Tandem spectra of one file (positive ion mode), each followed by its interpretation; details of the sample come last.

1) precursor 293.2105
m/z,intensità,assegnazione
71.0858,7,C5H11+
81.0336,12,C5H5O+
81.0700,7,C6H9+
91.0542,7,C7H7+
93.0699,7,C7H9+
95.0491,15,C6H7O+ loss of C12H22O2
95.0855,9,C7H11+ loss of C11H18O3
99.0805,7,C6H11O+ loss of C12H18O2
136.0618,12,
147.0440,20,C9H7O2+ loss of C9H22O
151.1118,100,C10H15O+ loss of C8H14O2
177.1273,10,C12H17O+ loss of C6H12O2
275.1999,13,C18H27O2+ loss of H2O
293.2111,30,C18H29O3+ precursor
Which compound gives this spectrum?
Composition C18H29O3+; not identified further. (p = 1.00). RT = 8.9 min

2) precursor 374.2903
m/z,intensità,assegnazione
71.0494,5,C4H7O+
95.0855,21,C7H11+
109.1012,4,
112.1121,3,
113.0960,5,C7H13O+
130.1227,100,C7H16NO+
154.1226,23,C9H16NO+
173.1172,3,
210.1487,5,
282.2422,4,
292.2271,4,
293.2102,12,C18H29O3+ loss of C2H11NO2
310.2372,9,C18H32NO3+ loss of C2H8O2
356.2800,6,C20H38NO4+ loss of H2O
Best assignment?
Ion C20H40NO5+, likely [M+H]+ of C20H39NO5; structure open. (p = 0.91). RT = 8.9 min

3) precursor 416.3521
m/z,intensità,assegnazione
70.0654,5,C4H8N+
86.0601,4,
126.1276,4,C8H16N+
147.1169,4,C11H15+
154.1227,5,
159.1171,3,C12H15+
161.1325,21,C12H17+
172.1333,12,
198.1488,7,
216.1599,6,
255.2105,10,C19H27+ loss of C8H19NO2
273.2210,8,C19H29O+ loss of C8H17NO
398.3419,12,C27H44NO+ loss of H2O
416.3529,100,C27H46NO2+ precursor
Annotation?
Formula C27H45NO2, ion [M+H]+. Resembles Tomatidine (CC1CCC2(NC1)OC1CC3C4CCC5CC(O)CCC5(C)C4CCC3(C)C1C2C) but not peak for peak; possibly an isomer. Compound class: Lipids and lipid-like molecules > Steroids and steroid derivatives. RT = 8.9 min

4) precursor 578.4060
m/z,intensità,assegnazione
70.0654,5,C4H8N+
85.0284,4,C4H5O2+
91.0390,4,C3H7O3+
105.0698,4,C8H9+
114.0914,3,C6H12NO+
126.1277,4,C8H16N+
145.1012,3,C11H13+
147.1169,7,C11H15+
159.1169,5,C12H15+
161.1325,18,C12H17+
255.2106,14,C19H27+
273.2209,3,C19H29O+
560.3943,9,C33H54NO6+ loss of H2O
578.4050,100,C33H56NO7+ precursor
What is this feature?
Composition C33H56NO7+; not identified further. Likely class: Steroids and steroid derivatives. (p = 1.00). RT = 9.0 min

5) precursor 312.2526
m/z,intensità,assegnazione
79.0544,9,C6H7+
81.0700,15,C6H9+
83.0855,5,C6H11+
93.0699,12,C7H9+
95.0855,13,C7H11+
97.1013,6,C7H13+
107.0854,8,C8H11+
109.1012,10,C8H13+
121.1010,6,C9H13+ loss of C9H21NO3
221.0561,10,
276.2315,8,C18H30NO+ loss of 2 H2O
277.2161,5,C18H29O2+ loss of H2O + NH3
294.2421,34,C18H32NO2+ loss of H2O
312.2526,100,C18H34NO3+ precursor
Best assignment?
Composition C18H34NO3+; not identified further. (p = 0.91). RT = 9.0 min

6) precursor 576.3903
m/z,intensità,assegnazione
81.0700,4,C6H9+
85.0285,6,C4H5O2+
91.0390,5,C3H7O3+
97.0285,5,C5H5O2+
105.0698,4,C8H9+
107.0855,4,C8H11+
133.1012,4,C10H13+
145.1011,5,C11H13+
147.1168,8,C11H15+
159.1170,6,C12H15+
161.1326,16,C12H17+
173.1324,4,C13H17+
255.2106,22,C19H27+
576.3899,100,C33H54NO7+ precursor
Identity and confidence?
Ion C33H54NO7+, likely [M+H]+ of C33H53NO7; structure open. Likely class: Steroids and steroid derivatives. (p = 0.91). RT = 9.0 min

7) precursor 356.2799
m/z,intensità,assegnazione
81.0701,5,C6H9+
95.0855,7,C7H11+
98.0601,6,C5H8NO+
112.1121,13,C7H14N+
116.0706,6,C5H10NO2+
140.1432,6,C9H18N+
196.1332,4,C11H18NO2+ loss of C9H20O2
198.1489,8,C11H20NO2+ loss of C9H18O2
208.1332,6,
214.1442,5,C11H20NO3+ loss of C9H18O
226.1441,6,C12H20NO3+ loss of C8H18O
227.1518,10,
338.2689,25,C20H36NO3+ loss of H2O
356.2800,100,C20H38NO4+ precursor
Best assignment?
Ion C20H38NO4+, likely [M+H]+ of C20H37NO4; structure open. (p = 0.71). RT = 9.0 min

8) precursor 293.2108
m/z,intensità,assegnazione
71.0858,7,C5H11+
81.0336,12,C5H5O+
81.0700,6,C6H9+
91.0542,5,C7H7+
93.0699,5,C7H9+
95.0492,13,C6H7O+ loss of C12H22O2
95.0855,8,C7H11+ loss of C11H18O3
99.0804,8,C6H11O+ loss of C12H18O2
147.0441,5,
151.1118,100,C10H15O+ loss of C8H14O2
159.1169,5,C12H15+ loss of C6H14O3
177.1275,10,C12H17O+ loss of C6H12O2
275.2002,10,C18H27O2+ loss of H2O
293.2104,27,C18H29O3+ precursor
What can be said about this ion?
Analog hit: FA 18:3;O | [M+H]+ | delta -2.0157 | -H2. Ion C18H29O3+, neutral C18H28O3. Treat the relationship as a lead only. RT = 9.0 min

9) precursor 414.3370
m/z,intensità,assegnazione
84.0809,3,C5H10N+
107.0854,4,C8H11+
109.1012,3,C8H13+
119.0856,3,C9H11+
135.1168,3,C10H15+
145.1010,3,C11H13+
147.1168,5,C11H15+
159.1169,4,C12H15+
161.1325,14,C12H17+
244.1907,7,
255.2106,11,C19H27+ loss of C8H17NO2
273.2209,11,C19H29O+ loss of C8H15NO
396.3263,3,C27H42NO+ loss of H2O
414.3367,100,C27H44NO2+ precursor
Annotation?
Composition C27H44NO2+; not identified further. Likely class: Steroids and steroid derivatives. (p = 1.00). RT = 9.0 min

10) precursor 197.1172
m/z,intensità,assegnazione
91.0542,9,C7H7+ loss of C4H10O3
93.0699,17,C7H9+ loss of C4H8O3
95.0491,6,C6H7O+ loss of C5H10O2
105.0699,17,C8H9+ loss of C3H8O3
107.0855,56,C8H11+ loss of C3H6O3
109.1011,6,C8H13+ loss of C3H4O3
119.0854,6,C9H11+ loss of C2H6O3
121.0647,6,C8H9O+ loss of C3H8O2
133.1011,59,C10H13+ loss of CH2O2 + H2O
135.1167,56,C10H15+ loss of CH2O3
151.1117,6,C10H15O+ loss of CH2O2
161.0961,34,C11H13O+ loss of 2 H2O
179.1066,100,C11H15O2+ loss of H2O
197.1171,75,C11H17O3+ precursor
What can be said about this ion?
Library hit: Loliolide; C11H16O3; [M+H]+; CC1(C)CC(O)CC2(C)OC(=O)C=C12. No standard was run, so an isomer is possible. (Organoheterocyclic compounds / Benzofurans). RT = 9.1 min

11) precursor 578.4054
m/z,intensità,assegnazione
70.0654,6,C4H8N+
85.0285,5,C4H5O2+
91.0390,4,C3H7O3+
97.0284,3,C5H5O2+
105.0699,4,C8H9+
124.1121,4,C8H14N+
126.1277,4,C8H16N+
145.1013,4,C11H13+
147.1168,7,C11H15+
159.1169,4,C12H15+
161.1326,16,C12H17+
255.2107,13,C19H27+
560.3948,10,C33H54NO6+ loss of H2O
578.4053,100,C33H56NO7+ precursor
Which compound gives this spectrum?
Composition C33H56NO7+; not identified further. Likely class: Steroids and steroid derivatives. (p = 1.00). RT = 9.1 min

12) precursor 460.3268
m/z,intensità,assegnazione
84.0445,9,C4H6NO+
86.0601,51,C4H8NO+
87.0441,18,C4H7O2+
95.0855,12,C7H11+
98.0601,11,C5H8NO+
130.0499,7,C5H8NO3+
130.1227,13,C7H16NO+
136.0618,15,
148.0603,6,C5H10NO4+
198.1488,100,C11H20NO2+
216.1596,98,C11H22NO3+
293.2104,5,
442.3171,12,C24H44NO6+ loss of H2O
460.3303,11,C24H46NO7+ precursor
What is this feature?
Best ion formula, uncertain: C24H46NO7+. (p = 0.89). RT = 9.1 min

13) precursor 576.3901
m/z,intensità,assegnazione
81.0699,4,C6H9+
85.0285,6,C4H5O2+
91.0390,5,C3H7O3+
97.0284,4,C5H5O2+
105.0699,4,C8H9+
107.0855,4,C8H11+
133.1012,4,C10H13+
145.1011,4,C11H13+
147.1168,8,C11H15+
157.1011,4,C12H13+
159.1169,6,C12H15+
161.1326,13,C12H17+
255.2106,16,C19H27+
576.3900,100,C33H54NO7+ precursor
What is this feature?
Ion C33H54NO7+, likely [M+H]+ of C33H53NO7; structure open. Likely class: Steroids and steroid derivatives. (p = 0.91). RT = 9.1 min

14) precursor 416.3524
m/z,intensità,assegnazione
70.0654,4,C4H8N+
105.0698,2,C8H9+
107.0855,2,C8H11+
114.0914,2,C6H12NO+
124.1120,2,C8H14N+
126.1276,3,C8H16N+
145.1011,2,C11H13+
147.1167,4,C11H15+
159.1168,3,C12H15+
161.1325,20,C12H17+
255.2105,9,C19H27+ loss of C8H19NO2
273.2208,7,C19H29O+ loss of C8H17NO
398.3422,11,C27H44NO+ loss of H2O
416.3523,100,C27H46NO2+ precursor
What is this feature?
[M+H]+, C27H45NO2, CC1CCC2(NC1)OC1CC3C4CCC5CC(O)CCC5(C)C4CCC3(C)C1C2C, Tomatidine [level 2]. Class: Steroids and steroid derivatives. RT = 9.2 min

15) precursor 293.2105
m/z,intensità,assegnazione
79.0544,13,C6H7+
81.0336,15,C5H5O+
81.0700,15,C6H9+
91.0542,13,C7H7+
93.0698,13,C7H9+
95.0491,18,C6H7O+ loss of C12H22O2
95.0855,16,C7H11+ loss of C11H18O3
105.0699,13,C8H9+ loss of C10H20O3
107.0855,22,C8H11+ loss of C10H18O3
119.0855,13,C9H11+ loss of C9H18O3
147.0441,26,C9H7O2+ loss of C9H22O
151.1118,100,C10H15O+ loss of C8H14O2
275.2002,33,C18H27O2+ loss of H2O
293.2103,40,C18H29O3+ precursor
What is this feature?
Composition C18H29O3+; not identified further. (p = 1.00). RT = 9.2 min

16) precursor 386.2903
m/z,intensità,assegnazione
72.0448,4,C3H6NO+
81.0701,6,C6H9+
83.0857,5,C6H11+
93.0699,11,C7H9+
109.1012,7,C8H13+
110.0965,9,C7H12N+
111.0804,19,C7H11O+
124.1121,7,C8H14N+
128.1070,100,C7H14NO+
152.1072,7,C9H14NO+
322.2376,5,C19H32NO3+ loss of C2H8O2
336.2520,5,C20H34NO3+ loss of CH6O2
368.2801,11,C21H38NO4+ loss of H2O
386.2927,8,C21H40NO5+ precursor
Best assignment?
Ion C21H40NO5+, likely [M+H]+ of C21H39NO5; structure open. (p = 0.89). RT = 9.2 min

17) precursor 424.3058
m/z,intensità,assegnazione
70.0654,24,C4H8N+
81.0701,3,
82.0651,3,
84.0809,37,C5H10N+
91.0543,2,
93.0699,3,
109.1012,5,C8H13+
111.0678,7,
119.0857,2,
152.1433,10,C10H18N+
180.1382,100,C11H18NO+
424.3053,94,C24H42NO5+ precursor
What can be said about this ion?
Best ion formula, uncertain: C24H42NO5+. This ion alone may not settle the call. (p = 0.67). RT = 9.2 min

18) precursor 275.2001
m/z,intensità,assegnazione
79.0544,10,C6H7+ loss of C12H20O2
81.0700,12,C6H9+ loss of C12H18O2
91.0542,25,C7H7+ loss of C11H20O2
93.0699,11,C7H9+ loss of C11H18O2
105.0699,43,C8H9+ loss of C10H18O2
107.0855,12,C8H11+ loss of C10H16O2
119.0855,28,C9H11+ loss of C9H16O2
131.0855,11,C10H11+ loss of C8H16O2
133.1011,33,C10H13+ loss of C8H14O2
145.1011,17,C11H13+ loss of C7H14O2
147.1168,27,C11H15+ loss of C7H12O2
159.1168,10,C12H15+ loss of C6H12O2
257.1899,9,C18H25O+ loss of H2O
275.2001,100,C18H27O2+ precursor
Identity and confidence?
Composition C18H27O2+; not identified further. Likely class: Fatty Acyls. (p = 1.00). RT = 9.2 min

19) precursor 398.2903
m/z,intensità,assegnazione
81.0700,25,C6H9+
87.0442,17,C4H7O2+
91.0542,14,C7H7+
93.0698,15,C7H9+
95.0856,15,C7H11+
104.0706,15,C4H10NO2+
107.0856,16,C8H11+
109.1012,16,C8H13+
119.0856,18,C9H11+
132.1019,23,C6H14NO2+
142.1227,43,C8H16NO+
198.1852,56,C12H24NO+
380.2779,34,C22H38NO4+ loss of H2O
398.2897,100,C22H40NO5+ precursor
What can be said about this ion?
Best ion formula, uncertain: C22H40NO5+. (p = 0.53). RT = 9.2 min

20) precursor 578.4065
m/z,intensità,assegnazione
70.0654,5,C4H8N+
81.0700,4,C6H9+
85.0285,5,C4H5O2+
91.0390,4,C3H7O3+
105.0699,4,C8H9+
107.0854,4,C8H11+
126.1276,5,C8H16N+
145.1011,4,C11H13+
147.1168,7,C11H15+
159.1168,5,C12H15+
161.1325,15,C12H17+
255.2105,13,C19H27+
560.3948,9,C33H54NO6+ loss of H2O
578.4051,100,C33H56NO7+ precursor
Best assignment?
Ion C33H56NO7+, likely [M+H]+ of C33H55NO7; structure open. Likely class: Steroids and steroid derivatives. (p = 0.99). RT = 9.3 min.
Ranked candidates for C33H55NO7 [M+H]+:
  0.46 CC1CCC2(NC1)OC1CC3C4CCC5CC(OC6OC(CO)C(O)C(O)C6O)CCC5(C)C4CCC3(C)C1C2C
  0.54 none of these

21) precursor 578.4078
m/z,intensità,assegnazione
70.0654,6,C4H8N+
81.0700,4,C6H9+
85.0285,5,C4H5O2+
91.0390,5,C3H7O3+
97.0284,5,C5H5O2+
105.0699,5,C8H9+
107.0855,5,C8H11+
126.1277,5,C8H16N+
147.1168,8,C11H15+
159.1170,5,C12H15+
161.1326,17,C12H17+
255.2105,13,C19H27+
560.3953,10,C33H54NO6+ loss of H2O
578.4052,100,C33H56NO7+ precursor
Best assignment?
Ion C33H56NO7+, likely [M+H]+ of C33H55NO7; structure open. Likely class: Steroids and steroid derivatives. (p = 0.99). RT = 9.3 min.
Ranked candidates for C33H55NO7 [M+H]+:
  0.46 CC1CCC2(NC1)OC1CC3C4CCC5CC(OC6OC(CO)C(O)C(O)C6O)CCC5(C)C4CCC3(C)C1C2C
  0.54 none of these

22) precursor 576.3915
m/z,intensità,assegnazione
81.0700,5,C6H9+
85.0285,6,C4H5O2+
91.0391,5,C3H7O3+
97.0285,5,C5H5O2+
105.0699,5,C8H9+
107.0856,5,C8H11+
133.1013,5,C10H13+
145.1012,5,C11H13+
147.1169,8,C11H15+
159.1169,6,C12H15+
161.1326,13,C12H17+
173.1324,4,C13H17+
255.2106,17,C19H27+
576.3898,100,C33H54NO7+ precursor
Which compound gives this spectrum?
Ion C33H54NO7+, likely [M+H]+ of C33H53NO7; structure open. Likely class: Steroids and steroid derivatives. (p = 0.91). RT = 9.3 min

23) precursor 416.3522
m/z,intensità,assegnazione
70.0654,3,C4H8N+
105.0699,2,C8H9+
107.0855,2,C8H11+
124.1120,3,C8H14N+
126.1277,4,C8H16N+
133.1012,2,C10H13+
145.1012,2,C11H13+
147.1167,5,C11H15+
159.1169,3,C12H15+
161.1325,20,C12H17+
255.2106,9,C19H27+ loss of C8H19NO2
273.2209,7,C19H29O+ loss of C8H17NO
398.3419,13,C27H44NO+ loss of H2O
416.3525,100,C27H46NO2+ precursor
What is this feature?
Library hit: Tomatidine; C27H45NO2; [M+H]+; CC1CCC2(NC1)OC1CC3C4CCC5CC(O)CCC5(C)C4CCC3(C)C1C2C. (Lipids and lipid-like molecules > Steroids and steroid derivatives). RT = 9.3 min

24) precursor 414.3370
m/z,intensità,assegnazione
93.0699,5,C7H9+
107.0855,4,C8H11+
121.0648,10,
121.1010,3,C9H13+
147.1168,5,C11H15+
157.1013,4,C12H13+
159.1169,5,C12H15+
161.1325,10,C12H17+
253.1950,6,C19H25+ loss of C8H19NO2
255.2106,8,
273.2211,8,
294.2424,4,
396.3265,7,C27H42NO+ loss of H2O
414.3411,100,C27H44NO2+ precursor
What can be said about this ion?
[M+H]+ of C27H43NO2. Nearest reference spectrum Solasodine, CC1CCC2(NC1)OC1CC3C4CC=C5CC(O)CCC5(C)C4CCC3(C)C1C2C; the fit is partial, so an isomer is as likely. (Lipids and lipid-like molecules > Steroids and steroid derivatives). RT = 9.3 min

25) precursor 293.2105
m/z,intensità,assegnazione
79.0544,15,C6H7+
81.0336,15,C5H5O+
81.0700,17,C6H9+
91.0542,15,C7H7+
93.0699,16,C7H9+
95.0491,19,C6H7O+ loss of C12H22O2
95.0855,19,C7H11+ loss of C11H18O3
105.0698,13,C8H9+ loss of C10H20O3
107.0855,20,C8H11+ loss of C10H18O3
121.1011,11,C9H13+ loss of C9H16O3
147.0440,33,C9H7O2+ loss of C9H22O
151.1118,100,C10H15O+ loss of C8H14O2
275.2001,32,C18H27O2+ loss of H2O
293.2104,47,C18H29O3+ precursor
What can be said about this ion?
Composition C18H29O3+; not identified further. (p = 1.00). RT = 9.3 min

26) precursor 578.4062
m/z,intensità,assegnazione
70.0654,6,C4H8N+
81.0700,4,C6H9+
85.0285,5,C4H5O2+
91.0390,4,C3H7O3+
105.0698,4,C8H9+
107.0854,5,C8H11+
126.1276,5,C8H16N+
145.1010,4,C11H13+
147.1168,8,C11H15+
159.1168,5,C12H15+
161.1326,17,C12H17+
255.2106,14,C19H27+
560.3947,10,C33H54NO6+ loss of H2O
578.4052,100,C33H56NO7+ precursor
Best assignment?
Ion C33H56NO7+, likely [M+H]+ of C33H55NO7; structure open. Likely class: Steroids and steroid derivatives. (p = 0.99). RT = 9.3 min.
Ranked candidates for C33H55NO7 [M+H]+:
  0.46 CC1CCC2(NC1)OC1CC3C4CCC5CC(OC6OC(CO)C(O)C(O)C6O)CCC5(C)C4CCC3(C)C1C2C
  0.54 none of these

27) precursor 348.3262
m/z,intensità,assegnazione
91.0542,12,C7H7+
117.0698,7,C9H9+
119.0855,100,C9H11+
136.1121,2,
228.2322,14,C14H30NO+ loss of C9H12
348.3263,51,C23H42NO+ precursor
Identity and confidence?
Composition C23H42NO+; not identified further. Likely class: Benzene and substituted derivatives. (p = 1.00). RT = 9.3 min

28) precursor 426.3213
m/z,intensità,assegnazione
70.0654,16,C4H8N+
71.0858,2,
84.0808,2,
109.1012,3,
154.1589,3,
182.1540,100,C11H20NO+
426.3214,67,C24H44NO5+ precursor
Which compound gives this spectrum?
Best ion formula, uncertain: C24H44NO5+. (p = 0.58). RT = 9.4 min

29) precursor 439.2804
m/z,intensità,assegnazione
79.0544,14,C6H7+
81.0700,17,C6H9+
84.0445,60,C4H6NO+
93.0699,12,C7H9+
95.0491,24,C6H7O+
107.0855,13,C8H11+
130.0499,100,C5H8NO3+
147.0763,33,C5H11N2O3+
149.0961,11,C10H13O+
275.2001,30,C18H27O2+ loss of C5H12N2O4
310.2368,11,C18H32NO3+ loss of C5H7NO3
358.2377,26,C22H32NO3+ loss of CH7NO3
376.2483,26,C22H34NO4+ loss of CH5NO2
439.2799,38,C23H39N2O6+ precursor
Which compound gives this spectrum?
Ion C23H39N2O6+, likely [M+H]+ of C23H38N2O6; structure open. Likely class: Carboxylic acids and derivatives. (p = 0.79). RT = 9.4 min

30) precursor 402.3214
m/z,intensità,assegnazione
71.0494,5,C4H7O+
95.0855,22,C7H11+
109.1012,4,C8H13+
112.1121,4,
113.0961,4,C7H13O+
130.1227,100,C7H16NO+
154.1227,24,C9H16NO+
174.1490,4,C9H20NO2+
238.1802,4,
292.2266,3,
310.2733,4,
338.2686,10,C20H36NO3+ loss of C2H8O2
384.3109,8,C22H42NO4+ loss of H2O
402.3215,3,C22H44NO5+ precursor
What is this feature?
Ion C22H44NO5+, likely [M+H]+ of C22H43NO5; structure open. (p = 0.91). RT = 9.4 min

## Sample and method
Organism: Solanum lycopersicum
Acquired on: Q Exactive
Preparation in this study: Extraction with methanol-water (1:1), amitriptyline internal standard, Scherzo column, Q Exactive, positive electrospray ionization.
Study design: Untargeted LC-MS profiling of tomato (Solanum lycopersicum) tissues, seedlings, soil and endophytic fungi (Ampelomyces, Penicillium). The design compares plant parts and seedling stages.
This injection: method: Scherzo column, positive ESI, Q Exactive; time: 24h; extract: methanol-water (1:1); material: Seedling
Data set: Tomato Endophyte Positive Mode
Keywords: Tomato, Endophyte
Repository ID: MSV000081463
